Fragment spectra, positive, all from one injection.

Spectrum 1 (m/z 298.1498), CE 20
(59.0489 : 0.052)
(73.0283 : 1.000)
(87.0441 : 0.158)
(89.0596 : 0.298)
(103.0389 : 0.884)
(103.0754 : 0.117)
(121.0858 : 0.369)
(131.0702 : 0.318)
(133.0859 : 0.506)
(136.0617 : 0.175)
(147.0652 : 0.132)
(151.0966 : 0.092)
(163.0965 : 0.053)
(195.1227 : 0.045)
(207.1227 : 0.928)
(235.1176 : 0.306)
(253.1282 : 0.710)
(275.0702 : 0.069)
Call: Best ion formula, uncertain: C11H24NO8+. (p = 0.53).
Annotated peaks: 253.1282 C10H21O7+ loss of CH3NO; 235.1176 C10H19O6+ loss of CH5NO2; 207.1227 C9H19O5+ loss of C2H5NO3; 195.1227 C8H19O5+ loss of C3H5NO3; 163.0965 C7H15O4+ loss of C4H9NO4; 151.0966 C6H15O4+ loss of C5H9NO4; 147.0652 C6H11O4+ loss of C5H13NO4; 133.0859 C6H13O3+ loss of C5H11NO5; 131.0702 C6H11O3+ loss of C5H13NO5; 121.0858 C5H13O3+ loss of C6H11NO5; 103.0754 C5H11O2+ loss of C6H13NO6; 103.0389 C4H7O3+ loss of C7H17NO5; 89.0596 C4H9O2+; 87.0441 C4H7O2+; 73.0283 C3H5O2+; 59.0489 C3H7O+
Ranked candidates for C11H20O8 [M+NH4]+: 0.10 O=COCCOCCOCCOCCOCC(=O)O (in silico); 0.90 not listed

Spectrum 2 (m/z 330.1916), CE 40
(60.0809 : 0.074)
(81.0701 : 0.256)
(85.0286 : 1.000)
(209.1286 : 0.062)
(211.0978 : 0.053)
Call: Lipid: CAR 9:2;O2 (C16H27NO6, [M+H]+).
Annotated peaks: 211.0978 C11H15O4+ loss of C5H13NO2; 85.0286 C4H5O2+; 81.0701 C6H9+; 60.0809 C3H10N+

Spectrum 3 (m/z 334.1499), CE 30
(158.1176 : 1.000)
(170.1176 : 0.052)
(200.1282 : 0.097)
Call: Composition C14H24NO8+; not identified further. (p = 0.98).
Annotated peaks: 200.1282 C10H18NO3+ loss of C4H6O5; 170.1176 C9H16NO2+ loss of C5H8O6; 158.1176 C8H16NO2+ loss of C6H8O6

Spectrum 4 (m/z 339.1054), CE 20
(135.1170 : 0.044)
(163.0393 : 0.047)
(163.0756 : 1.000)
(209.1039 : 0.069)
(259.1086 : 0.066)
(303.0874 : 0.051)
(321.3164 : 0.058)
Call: Composition C14H20NaO8+; not identified further. Another ion of the same compound would help confirm this. (p = 0.96).
Annotated peaks: 163.0756 C10H11O2+ loss of C4H9NaO6; 163.0393 C9H7O3+ loss of C5H13NaO5; 135.1170 C10H15+

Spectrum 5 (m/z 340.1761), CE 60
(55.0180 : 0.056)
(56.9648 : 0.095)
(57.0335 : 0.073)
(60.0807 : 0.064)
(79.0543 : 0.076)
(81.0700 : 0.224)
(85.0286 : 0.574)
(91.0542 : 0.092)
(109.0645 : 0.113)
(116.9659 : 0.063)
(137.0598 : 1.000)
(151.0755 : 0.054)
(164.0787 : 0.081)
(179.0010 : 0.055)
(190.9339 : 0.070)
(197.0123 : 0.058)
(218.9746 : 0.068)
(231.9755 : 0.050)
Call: Composition C17H26NO6+; not identified further. (p = 0.93).
Annotated peaks: 151.0755 C9H11O2+ loss of C8H15NO4; 137.0598 C8H9O2+; 109.0645 C7H9O+; 91.0542 C7H7+; 85.0286 C4H5O2+; 81.0700 C6H9+; 79.0543 C6H7+; 60.0807 C3H10N+; 57.0335 C3H5O+; 55.0180 C3H3O+

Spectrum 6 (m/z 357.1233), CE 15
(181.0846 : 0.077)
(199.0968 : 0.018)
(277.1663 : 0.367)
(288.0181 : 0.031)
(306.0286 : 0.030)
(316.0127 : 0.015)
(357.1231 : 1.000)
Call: [M+H]+ of C14H20N4O5S: Cc1nc2c(cc1C(=O)N=C(N)N)CCCCC2COS(=O)(=O)O, or an isomer much like it. (p = 0.91).
Annotated peaks: 357.1231 C14H21N4O5S+ (precursor); 277.1663 C14H21N4O2+ loss of SO3; 199.0968 C10H15O4+ loss of C4H6N4OS; 181.0846 C8H11N3O2+•
Ranked candidates for C14H20N4O5S [M+H]+: 0.22 Cc1nc2c(cc1C(=O)N=C(N)N)CCCCC2COS(=O)(=O)O; 0.04 N=C(N)NCCCCNC(=O)C=Cc1ccc(OS(=O)(=O)O)cc1 (in silico); 0.74 not listed

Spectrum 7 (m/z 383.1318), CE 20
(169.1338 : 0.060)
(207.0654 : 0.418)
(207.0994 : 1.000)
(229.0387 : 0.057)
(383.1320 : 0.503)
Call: Ion C16H24NaO9+, likely [M+Na]+ of C16H24O9; structure open. (p = 0.98).
Annotated peaks: 383.1320 C16H24NaO9+ (precursor); 207.0994 C10H16NaO3+ loss of C6H8O6; 207.0654 C11H11O4+ loss of C5H13NaO5

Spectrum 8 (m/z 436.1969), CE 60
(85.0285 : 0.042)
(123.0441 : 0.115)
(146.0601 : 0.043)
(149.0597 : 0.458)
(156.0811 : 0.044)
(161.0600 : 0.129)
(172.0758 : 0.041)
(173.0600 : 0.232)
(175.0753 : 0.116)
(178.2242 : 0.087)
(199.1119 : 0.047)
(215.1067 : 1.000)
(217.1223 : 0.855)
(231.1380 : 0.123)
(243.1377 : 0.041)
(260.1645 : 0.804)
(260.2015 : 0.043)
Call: Ion C22H30NO8+, likely [M+H]+ of C22H29NO8; structure open. (p = 0.91).
Annotated peaks: 260.2015 C17H26NO+ loss of C5H4O7; 260.1645 C16H22NO2+ loss of C6H8O6; 243.1377 C16H19O2+ loss of C6H11NO6; 231.1380 C15H19O2+; 217.1223 C14H17O2+; 215.1067 C14H15O2+; 199.1119 C14H15O+; 175.0753 C11H11O2+; 173.0600 C11H9O2+; 172.0758 C11H10NO+; 161.0600 C10H9O2+; 156.0811 C11H10N+; 149.0597 C9H9O2+; 146.0601 C9H8NO+; 123.0441 C7H7O2+; 85.0285 C4H5O2+

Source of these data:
Study organism: Homo sapiens
Title: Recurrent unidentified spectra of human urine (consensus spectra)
